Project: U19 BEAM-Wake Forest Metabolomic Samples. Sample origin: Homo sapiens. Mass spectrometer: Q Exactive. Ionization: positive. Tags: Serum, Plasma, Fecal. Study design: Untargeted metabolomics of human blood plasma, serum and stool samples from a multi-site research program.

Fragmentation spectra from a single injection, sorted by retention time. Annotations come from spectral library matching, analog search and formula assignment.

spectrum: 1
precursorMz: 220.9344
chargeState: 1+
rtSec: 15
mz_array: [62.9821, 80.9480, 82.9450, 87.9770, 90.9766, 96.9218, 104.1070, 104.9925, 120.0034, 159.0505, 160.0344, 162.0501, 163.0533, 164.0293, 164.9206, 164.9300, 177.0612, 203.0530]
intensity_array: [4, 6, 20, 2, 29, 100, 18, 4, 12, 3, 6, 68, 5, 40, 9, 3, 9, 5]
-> No confident match or formula.

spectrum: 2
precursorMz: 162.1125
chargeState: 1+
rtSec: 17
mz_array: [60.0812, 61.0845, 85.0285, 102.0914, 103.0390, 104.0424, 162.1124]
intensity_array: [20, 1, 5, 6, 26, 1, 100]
annotation: ["C3H10N+", null, "C4H5O2+", "C5H12NO+", "C4H7O3+", null, "C7H16NO3+ (precursor)"]
-> Ion formula C7H16NO3+; adduct and structure open.

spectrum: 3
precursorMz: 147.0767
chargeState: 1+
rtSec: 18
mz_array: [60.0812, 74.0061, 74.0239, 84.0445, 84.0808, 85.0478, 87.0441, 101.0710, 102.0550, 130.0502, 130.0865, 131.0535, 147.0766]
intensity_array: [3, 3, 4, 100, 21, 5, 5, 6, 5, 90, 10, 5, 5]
annotation: [null, null, null, "C4H6NO+", null, null, null, "C4H9N2O+", "C4H8NO2+", "C5H8NO3+", null, null, "C5H11N2O3+ (precursor)"]
-> Putatively Glutamine (C5H10N2O3, [M+H]+): NC(=O)CCC(N)C(=O)O. Belongs to Carboxylic acids and derivatives.

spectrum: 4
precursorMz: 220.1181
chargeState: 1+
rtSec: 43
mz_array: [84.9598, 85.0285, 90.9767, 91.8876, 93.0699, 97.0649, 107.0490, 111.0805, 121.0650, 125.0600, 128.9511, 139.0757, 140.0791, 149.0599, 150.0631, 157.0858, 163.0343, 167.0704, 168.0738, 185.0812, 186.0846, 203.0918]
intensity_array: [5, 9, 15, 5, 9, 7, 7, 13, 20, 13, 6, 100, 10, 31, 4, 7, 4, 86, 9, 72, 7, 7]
annotation: [null, "C4H5O2+", null, null, "C7H9+", "C6H9O+", "C7H7O+", "C7H11O+", "C8H9O+", "C7H9O2+", null, "C8H11O2+", null, "C9H9O2+", null, "C8H13O3+", null, "C9H11O3+", null, "C9H13O4+", null, "C9H15O5+"]
-> Ion C9H18NO5+, likely [M+NH4]+ of C9H14O5; structure open.
Ranked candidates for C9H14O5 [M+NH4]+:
  4-oxononanedioic acid, O=C(O)CCCCC(=O)CCC(=O)O, p=0.08
  5-oxononanedioic acid, O=C(O)CCCC(=O)CCCC(=O)O, p=0.05
  other, p=0.87

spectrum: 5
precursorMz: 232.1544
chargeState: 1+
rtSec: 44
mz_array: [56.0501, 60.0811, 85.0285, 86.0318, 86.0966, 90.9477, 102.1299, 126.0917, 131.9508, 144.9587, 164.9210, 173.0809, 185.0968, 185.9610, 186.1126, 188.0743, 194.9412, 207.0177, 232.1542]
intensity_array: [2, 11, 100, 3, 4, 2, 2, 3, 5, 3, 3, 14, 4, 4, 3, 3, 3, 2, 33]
annotation: [null, "C3H10N+", "C4H5O2+", null, null, null, null, null, null, null, null, "C8H13O4+", null, null, null, null, null, null, "C11H22NO4+ (precursor)"]
-> [M+H]+ of CAR 4:0, C11H21NO4 (rule-based lipid annotation).

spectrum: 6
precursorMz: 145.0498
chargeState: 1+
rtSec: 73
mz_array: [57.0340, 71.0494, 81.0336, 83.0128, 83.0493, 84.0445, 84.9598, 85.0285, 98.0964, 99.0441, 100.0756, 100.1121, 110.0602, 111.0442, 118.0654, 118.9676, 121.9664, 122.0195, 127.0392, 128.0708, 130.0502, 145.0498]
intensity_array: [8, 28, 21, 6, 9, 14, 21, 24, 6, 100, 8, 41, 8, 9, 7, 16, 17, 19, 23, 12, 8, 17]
annotation: ["C3H5O+", "C4H7O+", "C5H5O+", "C4H3O2+", "C5H7O+", null, null, "C4H5O2+", null, "C5H7O2+", null, null, null, null, null, null, null, null, "C6H7O3+", null, null, "C6H9O4+ (precursor)"]
-> Ion formula C6H9O4+; adduct and structure open.

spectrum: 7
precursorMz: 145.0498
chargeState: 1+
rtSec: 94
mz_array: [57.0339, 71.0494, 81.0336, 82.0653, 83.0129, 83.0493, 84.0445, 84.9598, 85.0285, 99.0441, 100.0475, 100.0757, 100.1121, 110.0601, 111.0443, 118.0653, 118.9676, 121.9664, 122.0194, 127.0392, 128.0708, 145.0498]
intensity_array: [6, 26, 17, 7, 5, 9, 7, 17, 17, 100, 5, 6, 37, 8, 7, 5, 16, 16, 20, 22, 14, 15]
annotation: ["C3H5O+", "C4H7O+", "C5H5O+", null, "C4H3O2+", "C5H7O+", null, null, "C4H5O2+", "C5H7O2+", null, null, null, null, null, null, null, null, null, "C6H7O3+", null, "C6H9O4+ (precursor)"]
-> Ion formula C6H9O4+; adduct and structure open.

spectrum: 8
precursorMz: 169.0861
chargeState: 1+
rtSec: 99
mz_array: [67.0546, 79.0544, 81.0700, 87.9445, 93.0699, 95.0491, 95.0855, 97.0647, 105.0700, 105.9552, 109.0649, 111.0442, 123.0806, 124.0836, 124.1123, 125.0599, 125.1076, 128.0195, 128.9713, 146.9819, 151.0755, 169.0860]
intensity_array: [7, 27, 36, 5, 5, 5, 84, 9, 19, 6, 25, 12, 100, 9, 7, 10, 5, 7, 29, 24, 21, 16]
annotation: ["C5H7+", "C6H7+", "C6H9+", null, "C7H9+", "C6H7O+", "C7H11+", "C6H9O+", "C8H9+", null, "C7H9O+", "C6H7O2+", "C8H11O+", null, null, "C7H9O2+", null, null, null, null, "C9H11O2+", "C9H13O3+ (precursor)"]
-> Ion formula C9H13O3+; adduct and structure open.

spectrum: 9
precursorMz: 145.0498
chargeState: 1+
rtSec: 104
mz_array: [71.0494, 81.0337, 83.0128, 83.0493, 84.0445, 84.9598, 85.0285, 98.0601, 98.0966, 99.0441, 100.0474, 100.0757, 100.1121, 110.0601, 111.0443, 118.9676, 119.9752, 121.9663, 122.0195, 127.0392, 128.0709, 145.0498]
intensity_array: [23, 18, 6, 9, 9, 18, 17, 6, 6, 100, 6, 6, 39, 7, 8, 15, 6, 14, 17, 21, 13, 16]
annotation: ["C4H7O+", "C5H5O+", "C4H3O2+", "C5H7O+", null, null, "C4H5O2+", null, null, "C5H7O2+", null, null, null, null, null, null, null, null, null, "C6H7O3+", null, "C6H9O4+ (precursor)"]
-> Ion formula C6H9O4+; adduct and structure open.

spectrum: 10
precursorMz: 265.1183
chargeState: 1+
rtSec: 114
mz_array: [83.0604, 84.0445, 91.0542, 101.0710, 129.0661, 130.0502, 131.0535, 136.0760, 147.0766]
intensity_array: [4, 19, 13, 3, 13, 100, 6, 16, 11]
annotation: ["C4H7N2+", "C4H6NO+", "C7H7+ benzyl/tropylium", "C4H9N2O+", "C5H9N2O2+", "C5H8NO3+ (*C(CCC(N)=O)C(=O)O)", null, "C8H10NO+ (*NC(=O)Cc1ccccc1)", "C5H11N2O3+ (*NC(CCC(N)=O)C(=O)O)"]
-> Putatively Phenylacetylglutamine (C13H16N2O4, [M+H]+): c1ccc(CC(=O)NC(CCC(N)=O)C(=O)O)cc1

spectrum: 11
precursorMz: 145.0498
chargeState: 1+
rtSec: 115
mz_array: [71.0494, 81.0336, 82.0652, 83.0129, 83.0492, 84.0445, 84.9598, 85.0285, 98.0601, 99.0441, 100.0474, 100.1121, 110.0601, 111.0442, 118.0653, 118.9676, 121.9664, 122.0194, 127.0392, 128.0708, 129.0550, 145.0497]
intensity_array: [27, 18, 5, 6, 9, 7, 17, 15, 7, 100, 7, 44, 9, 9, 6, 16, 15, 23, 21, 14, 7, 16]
annotation: ["C4H7O+", "C5H5O+", null, "C4H3O2+", "C5H7O+", null, null, "C4H5O2+", null, "C5H7O2+", null, null, null, null, null, null, null, null, "C6H7O3+", null, null, "C6H9O4+ (precursor)"]
-> Ion formula C6H9O4+; adduct and structure open.

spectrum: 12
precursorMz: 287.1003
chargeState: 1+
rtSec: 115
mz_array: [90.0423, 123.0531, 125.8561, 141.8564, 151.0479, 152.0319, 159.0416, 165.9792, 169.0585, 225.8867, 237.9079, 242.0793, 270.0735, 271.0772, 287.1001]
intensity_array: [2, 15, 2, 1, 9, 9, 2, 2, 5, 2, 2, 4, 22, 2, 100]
annotation: [null, "C4H8N2NaO+", null, null, "C5H8N2NaO2+", "C5H7NNaO3+", null, null, "C5H10N2NaO3+", null, null, null, "C13H13NNaO4+", null, "C13H16N2NaO4+ (precursor)"]
-> Neutral formula C13H16N2O4 ([M+Na]+); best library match Phenylacetylglutamine, SMILES NC(=O)CCC(NC(=O)Cc1ccccc1)C(=O)O. Belongs to Organic acids and derivatives / Carboxylic acids and derivatives.

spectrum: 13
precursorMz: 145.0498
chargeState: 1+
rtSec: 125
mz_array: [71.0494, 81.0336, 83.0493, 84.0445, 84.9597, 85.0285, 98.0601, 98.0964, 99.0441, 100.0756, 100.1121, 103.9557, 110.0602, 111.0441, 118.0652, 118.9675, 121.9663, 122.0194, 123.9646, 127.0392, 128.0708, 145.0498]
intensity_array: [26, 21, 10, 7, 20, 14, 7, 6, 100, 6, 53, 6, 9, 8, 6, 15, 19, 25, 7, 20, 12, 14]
annotation: ["C4H7O+", "C5H5O+", "C5H7O+", null, null, "C4H5O2+", null, null, "C5H7O2+", null, null, null, null, null, null, null, null, null, null, "C6H7O3+", null, "C6H9O4+ (precursor)"]
-> Ion formula C6H9O4+; adduct and structure open.

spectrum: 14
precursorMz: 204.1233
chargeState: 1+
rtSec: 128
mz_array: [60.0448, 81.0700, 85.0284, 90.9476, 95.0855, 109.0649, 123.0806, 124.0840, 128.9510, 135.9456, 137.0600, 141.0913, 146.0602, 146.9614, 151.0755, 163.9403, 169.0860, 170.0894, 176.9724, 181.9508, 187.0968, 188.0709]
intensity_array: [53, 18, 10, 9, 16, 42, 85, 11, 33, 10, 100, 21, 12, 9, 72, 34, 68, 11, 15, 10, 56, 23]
annotation: [null, "C6H9+", "C4H5O2+", null, "C7H11+", "C7H9O+", "C8H11O+", null, null, null, "C8H9O2+", "C8H13O2+", null, null, "C9H11O2+", null, "C9H13O3+", null, null, null, "C9H15O4+", null]
-> Ion formula C9H18NO4+; adduct and structure open.

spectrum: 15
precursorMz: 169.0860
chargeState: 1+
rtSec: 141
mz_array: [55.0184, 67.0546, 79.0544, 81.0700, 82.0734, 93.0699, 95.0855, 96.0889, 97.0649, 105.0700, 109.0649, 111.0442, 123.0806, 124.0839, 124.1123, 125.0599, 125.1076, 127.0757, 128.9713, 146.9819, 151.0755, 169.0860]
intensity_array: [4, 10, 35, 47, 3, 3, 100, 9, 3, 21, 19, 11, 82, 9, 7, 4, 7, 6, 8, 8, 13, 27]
annotation: ["C3H3O+", "C5H7+", "C6H7+", "C6H9+", null, "C7H9+", "C7H11+", null, "C6H9O+", "C8H9+", "C7H9O+", "C6H7O2+", "C8H11O+", null, null, "C7H9O2+", null, "C7H11O2+", null, null, "C9H11O2+", "C9H13O3+ (precursor)"]
-> Level 3: related to the [M+H]+ ion of Terrein, CCCC1CC(=O)C(=O)C1=O, with +CH2 (+14.0157 Da). That gives C9H12O3 ([M+H]+). Probably one more CH2 (methylated form or homolog); the site is not known. The link is tentative.

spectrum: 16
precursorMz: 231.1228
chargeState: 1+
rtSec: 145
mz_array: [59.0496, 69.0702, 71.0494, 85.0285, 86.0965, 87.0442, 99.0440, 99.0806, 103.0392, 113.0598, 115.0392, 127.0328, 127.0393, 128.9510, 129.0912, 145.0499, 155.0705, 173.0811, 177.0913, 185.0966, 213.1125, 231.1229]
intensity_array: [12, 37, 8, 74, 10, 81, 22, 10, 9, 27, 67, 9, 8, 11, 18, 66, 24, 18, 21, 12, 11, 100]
annotation: ["C3H7O+", "C5H9+", "C4H7O+", "C4H5O2+", null, "C4H7O2+", "C5H7O2+", "C6H11O+", "C4H7O3+", "C6H9O2+", "C5H7O3+", null, "C6H7O3+", null, "C7H13O2+", "C6H9O4+", "C8H11O3+", "C8H13O4+", "C11H13O2+", null, "C11H17O4+", "C11H19O5+ (precursor)"]
-> Formula C11H18O5 ([M+H]+), rings plus double bonds: 3. No structure assigned.

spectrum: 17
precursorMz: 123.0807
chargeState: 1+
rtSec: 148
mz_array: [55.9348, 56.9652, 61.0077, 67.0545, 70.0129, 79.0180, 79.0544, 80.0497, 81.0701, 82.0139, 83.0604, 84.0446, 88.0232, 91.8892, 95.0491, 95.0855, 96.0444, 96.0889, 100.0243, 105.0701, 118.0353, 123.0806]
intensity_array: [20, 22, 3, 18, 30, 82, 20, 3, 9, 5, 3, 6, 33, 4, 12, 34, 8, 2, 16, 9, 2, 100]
annotation: [null, null, null, "C5H7+", null, "C5H3O+", "C6H7+", null, "C6H9+", null, null, null, null, null, "C6H7O+", "C7H11+", null, null, null, "C8H9+", null, "C8H11O+ (precursor)"]
-> Ion C8H11O+, likely [M+H]+ of C8H10O; structure open.

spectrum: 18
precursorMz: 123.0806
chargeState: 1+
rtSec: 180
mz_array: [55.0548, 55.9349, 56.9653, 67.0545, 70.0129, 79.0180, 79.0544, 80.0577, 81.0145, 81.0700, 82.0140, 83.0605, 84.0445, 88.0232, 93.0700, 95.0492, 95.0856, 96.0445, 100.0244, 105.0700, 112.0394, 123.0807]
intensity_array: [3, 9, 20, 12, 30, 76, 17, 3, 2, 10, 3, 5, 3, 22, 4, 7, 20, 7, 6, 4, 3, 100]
annotation: [null, null, null, "C5H7+", null, "C5H3O+", "C6H7+", null, null, "C6H9+", null, null, null, null, "C7H9+", "C6H7O+", "C7H11+", null, null, "C8H9+", null, "C8H11O+ (precursor)"]
-> Ion C8H11O+, likely [M+H]+ of C8H10O; structure open.

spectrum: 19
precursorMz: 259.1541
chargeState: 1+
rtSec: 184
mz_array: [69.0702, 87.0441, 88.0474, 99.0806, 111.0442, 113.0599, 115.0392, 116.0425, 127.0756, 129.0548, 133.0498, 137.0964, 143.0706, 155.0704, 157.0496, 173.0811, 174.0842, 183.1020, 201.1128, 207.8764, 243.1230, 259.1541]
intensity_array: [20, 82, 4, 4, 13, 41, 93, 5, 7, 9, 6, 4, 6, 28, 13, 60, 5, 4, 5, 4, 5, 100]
annotation: ["C5H9+", "C4H7O2+", null, "C6H11O+", "C6H7O2+", "C6H9O2+", "C5H7O3+", null, "C7H11O2+", "C6H9O3+", "C5H9O4+", null, "C7H11O3+", "C8H11O3+", "C7H9O4+", "C8H13O4+", null, "C10H15O3+", "C10H17O4+", null, "C12H19O5+", "C13H23O5+ (precursor)"]
-> Ion formula C13H23O5+; adduct and structure open.

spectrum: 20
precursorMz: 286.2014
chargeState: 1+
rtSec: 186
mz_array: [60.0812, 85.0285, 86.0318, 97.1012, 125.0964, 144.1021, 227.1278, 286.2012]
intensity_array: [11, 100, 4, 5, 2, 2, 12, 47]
annotation: ["C3H10N+", "C4H5O2+", null, "C7H13+", null, null, "C12H19O4+", "C15H28NO4+ (precursor)"]
-> Ion formula C15H28NO4+; adduct and structure open. Likely class: Fatty Acyls.

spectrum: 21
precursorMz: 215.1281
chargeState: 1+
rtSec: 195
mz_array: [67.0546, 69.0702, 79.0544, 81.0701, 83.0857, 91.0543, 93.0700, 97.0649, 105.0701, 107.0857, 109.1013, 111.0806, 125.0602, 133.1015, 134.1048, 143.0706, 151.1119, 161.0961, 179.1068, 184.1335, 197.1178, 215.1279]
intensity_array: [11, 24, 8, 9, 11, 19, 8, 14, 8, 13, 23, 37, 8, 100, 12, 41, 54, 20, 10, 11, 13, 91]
annotation: ["C5H7+", "C5H9+", "C6H7+", "C6H9+", "C6H11+", "C7H7+", "C7H9+", "C6H9O+", "C8H9+", "C8H11+", "C8H13+", "C7H11O+", "C7H9O2+", "C10H13+", null, "C7H11O3+", "C10H15O+", "C11H13O+", "C11H15O2+", null, "C11H17O3+", "C11H19O4+ (precursor)"]
-> Ion formula C11H19O4+; adduct and structure open.

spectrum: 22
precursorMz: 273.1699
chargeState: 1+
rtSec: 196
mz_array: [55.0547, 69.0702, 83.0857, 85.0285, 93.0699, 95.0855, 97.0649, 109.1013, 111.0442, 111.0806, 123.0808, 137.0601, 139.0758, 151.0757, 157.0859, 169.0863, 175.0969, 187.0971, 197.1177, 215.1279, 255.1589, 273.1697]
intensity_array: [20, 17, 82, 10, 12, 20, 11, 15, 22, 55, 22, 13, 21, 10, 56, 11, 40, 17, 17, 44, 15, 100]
annotation: ["C4H7+", "C5H9+", "C6H11+", "C4H5O2+", "C7H9+", "C7H11+", "C6H9O+", "C8H13+", "C6H7O2+", "C7H11O+", "C8H11O+", "C8H9O2+", "C8H11O2+", null, "C8H13O3+", "C9H13O3+", "C8H15O4+", "C9H15O4+", "C11H17O3+", "C11H19O4+", "C14H23O4+", "C14H25O5+ (precursor)"]
-> Ion formula probably C14H25O5+.

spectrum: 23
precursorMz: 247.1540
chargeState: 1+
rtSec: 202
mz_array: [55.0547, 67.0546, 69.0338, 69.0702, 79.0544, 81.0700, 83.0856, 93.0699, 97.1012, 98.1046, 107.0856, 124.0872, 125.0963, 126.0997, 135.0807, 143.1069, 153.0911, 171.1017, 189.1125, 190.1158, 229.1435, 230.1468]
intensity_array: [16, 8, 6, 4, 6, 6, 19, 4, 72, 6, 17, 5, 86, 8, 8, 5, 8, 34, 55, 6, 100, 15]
annotation: ["C4H7+", "C5H7+", null, "C5H9+", "C6H7+", "C6H9+", "C6H11+", "C7H9+", "C7H13+", null, "C8H11+", null, "C8H13O+", null, "C9H11O+", "C8H15O2+", "C9H13O2+", "C9H15O3+", null, null, "C12H21O4+", null]
-> Level 3: related to the [M+H]+ ion of Azelaic acid, O=C(O)CCCCCCCC(=O)O, with +C3H6O (+58.0419 Da). Ion C12H23O5+, neutral C12H22O5. Treat the relationship as a lead only.

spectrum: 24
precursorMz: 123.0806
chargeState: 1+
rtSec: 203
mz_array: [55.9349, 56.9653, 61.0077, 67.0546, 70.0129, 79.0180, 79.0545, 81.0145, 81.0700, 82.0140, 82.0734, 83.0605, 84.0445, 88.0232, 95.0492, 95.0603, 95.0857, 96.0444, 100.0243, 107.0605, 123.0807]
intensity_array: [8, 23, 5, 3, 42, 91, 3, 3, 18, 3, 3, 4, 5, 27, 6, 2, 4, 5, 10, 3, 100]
annotation: [null, null, null, null, null, "C5H3O+", null, null, "C6H9+", null, null, null, null, null, "C6H7O+", null, "C7H11+", null, null, null, "C8H11O+ (precursor)"]
-> Ion formula C8H11O+; adduct and structure open. May be an in-source fragment.

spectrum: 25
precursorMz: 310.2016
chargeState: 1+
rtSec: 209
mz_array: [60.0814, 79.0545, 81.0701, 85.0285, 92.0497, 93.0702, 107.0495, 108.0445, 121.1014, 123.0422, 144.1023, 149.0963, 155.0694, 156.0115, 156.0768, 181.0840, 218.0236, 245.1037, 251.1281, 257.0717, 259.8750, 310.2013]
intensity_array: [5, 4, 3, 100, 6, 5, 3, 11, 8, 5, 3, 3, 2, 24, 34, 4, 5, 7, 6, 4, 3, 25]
annotation: ["C3H10N+", "C6H7+", null, "C4H5O2+", "C6H6N+", "C7H9+", null, "C6H6NO+", "C9H13+", null, null, null, null, null, null, null, null, null, "C14H19O4+", null, null, "C17H28NO4+ (precursor)"]
-> acylcarnitine; CAR 10:3; C17H27NO4; [M+H]+. Double-bond position and branching are not determined.
